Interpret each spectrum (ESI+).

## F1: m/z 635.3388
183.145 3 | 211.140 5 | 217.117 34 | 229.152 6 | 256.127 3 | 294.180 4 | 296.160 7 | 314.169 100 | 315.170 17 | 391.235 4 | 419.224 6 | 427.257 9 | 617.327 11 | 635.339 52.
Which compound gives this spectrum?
Likely formula C30H46N6O9 ([M+H]+, ion C30H47N6O9+). RT = 2.7 min.
Ranked candidates for C30H46N6O9 [M+H]+: CC(C)CC(NC(=O)C1CCCN1C(=O)C1CCC(=O)N1)C(=O)N1CCCC1C(=O)N1CCCC1C(=O)NC(C(=O)O)C(C)O (in silico) 0.13; CCC(C)C(NC(=O)C1CCCN1C(=O)C1CCC(=O)N1)C(=O)N1CCCC1C(=O)N1CCCC1C(=O)NC(C(=O)O)C(C)O (in silico) 0.03; other 0.84
Peaks: 635.339: C30H47N6O9+ precursor; 617.327: C30H45N6O8+ loss of H2O; 296.160: C14H22N3O4+; 229.152: C11H21N2O3+; 217.117: C9H17N2O4+; 211.140: C6H19N4O4+

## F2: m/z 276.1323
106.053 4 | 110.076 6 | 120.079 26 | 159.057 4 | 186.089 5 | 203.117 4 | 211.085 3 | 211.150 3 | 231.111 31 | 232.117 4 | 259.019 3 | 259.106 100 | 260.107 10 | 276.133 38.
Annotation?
The ion is C14H18N3O3+. Class: Carboxylic acids and derivatives. RT = 1.7 min.
Ranked candidates for C14H17N3O3 [M+H]+: Cyclo(S-Phe-S-Gln), NC(=O)CCC1NC(=O)C(Cc2ccccc2)NC1=O 0.30; other 0.70
Peaks: 276.133: C14H18N3O3+ precursor; 259.106: C14H15N2O3+ loss of NH3; 231.111: C13H15N2O2+ loss of CH3NO; 186.089: C12H12NO+ loss of C2H6N2O2; 159.057: C9H7N2O+; 120.079: C8H10N+

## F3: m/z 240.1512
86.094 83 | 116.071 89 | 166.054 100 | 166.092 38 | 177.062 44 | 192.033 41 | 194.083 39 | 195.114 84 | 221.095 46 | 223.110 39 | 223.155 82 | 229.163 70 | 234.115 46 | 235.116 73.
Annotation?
Not annotated. RT = 2.1 min

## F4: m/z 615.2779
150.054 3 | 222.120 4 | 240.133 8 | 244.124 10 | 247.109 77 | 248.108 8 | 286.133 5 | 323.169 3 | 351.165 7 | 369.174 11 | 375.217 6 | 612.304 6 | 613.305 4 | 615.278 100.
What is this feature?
Likely formula C26H42N6O9S ([M+H]+, ion C26H43N6O9S+). Class: Polypeptides. RT = 1.8 min.
Ranked candidates for C26H42N6O9S [M+H]+: CSCCC(NC(=O)C1CCCN1C(=O)C(CCC(=O)O)NC(=O)C(CCCCN)NC(=O)C1CCC(=O)N1)C(=O)O (in silico) 0.20; other 0.80
Peaks: 615.278: C26H43N6O9S+ precursor; 222.120: C6H16N5O4+; 150.054: C8H8NO2+

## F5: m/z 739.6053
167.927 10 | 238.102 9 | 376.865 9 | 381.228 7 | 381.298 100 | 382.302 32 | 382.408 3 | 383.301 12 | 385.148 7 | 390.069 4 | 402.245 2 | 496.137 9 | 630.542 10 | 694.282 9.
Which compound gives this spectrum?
The ion is C42H84NaO8+. RT = 7.9 min

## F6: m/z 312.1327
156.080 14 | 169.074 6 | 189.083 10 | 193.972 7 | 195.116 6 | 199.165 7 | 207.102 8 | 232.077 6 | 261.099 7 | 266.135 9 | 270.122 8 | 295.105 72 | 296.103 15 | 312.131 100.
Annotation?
Ion formula probably C17H18N3O3+. RT = 3.6 min.
Peaks: 312.131: C17H18N3O3+ precursor; 296.103: C16H14N3O3+ loss of CH4; 295.105: C17H15N2O3+ loss of NH3; 270.122: C15H16N3O2+ loss of C2H2O; 232.077: C16H10NO+ loss of CH8N2O2; 207.102: C12H15O3+; 195.116: C15H15+; 169.074: C11H9N2+; 156.080: C11H10N+

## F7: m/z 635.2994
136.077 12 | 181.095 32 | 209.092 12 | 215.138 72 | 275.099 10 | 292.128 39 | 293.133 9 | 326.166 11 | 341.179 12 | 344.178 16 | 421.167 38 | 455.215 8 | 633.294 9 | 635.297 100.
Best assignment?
Likely formula C29H42N6O10 ([M+H]+, ion C29H43N6O10+). RT = 2.2 min.
Ranked candidates for C29H42N6O10 [M+H]+: CC(C)C(NC(=O)C1CCCN1C(=O)C(CCC(=O)O)NC(=O)C(CCC(N)=O)NC(=O)C(N)Cc1ccc(O)cc1)C(=O)O (in silico) 0.21; other 0.79
Peaks: 215.138: C10H19N2O3+; 209.092: C10H13N2O3+; 136.077: C8H10NO+

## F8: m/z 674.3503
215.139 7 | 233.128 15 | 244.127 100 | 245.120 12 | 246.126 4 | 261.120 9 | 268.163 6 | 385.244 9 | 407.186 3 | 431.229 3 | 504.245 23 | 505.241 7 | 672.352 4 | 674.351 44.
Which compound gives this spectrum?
Likely formula C32H47N7O9 ([M+H]+, ion C32H48N7O9+). RT = 2.3 min.
Ranked candidates for C32H47N7O9 [M+H]+: CC(N)C(=O)NC(C(=O)N1CCCC1C(=O)NC(Cc1ccc(O)cc1)C(=O)N1CCCC1C(=O)NC(CCC(N)=O)C(=O)O)C(C)C 0.51; other 0.49
Peaks: 674.351: C32H48N7O9+ precursor; 233.128: C13H17N2O2+; 215.139: C10H19N2O3+

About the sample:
Organism or sample type: Staphylococcus saprophyticus
Acquired on: maXis
Extract: methanol
Material: bacterial culture supernatant extract
Medium: Tryptic Soy Broth
Setting: healthy human skin isolate
Title: Staphylococcus healthy skin isolates
Repository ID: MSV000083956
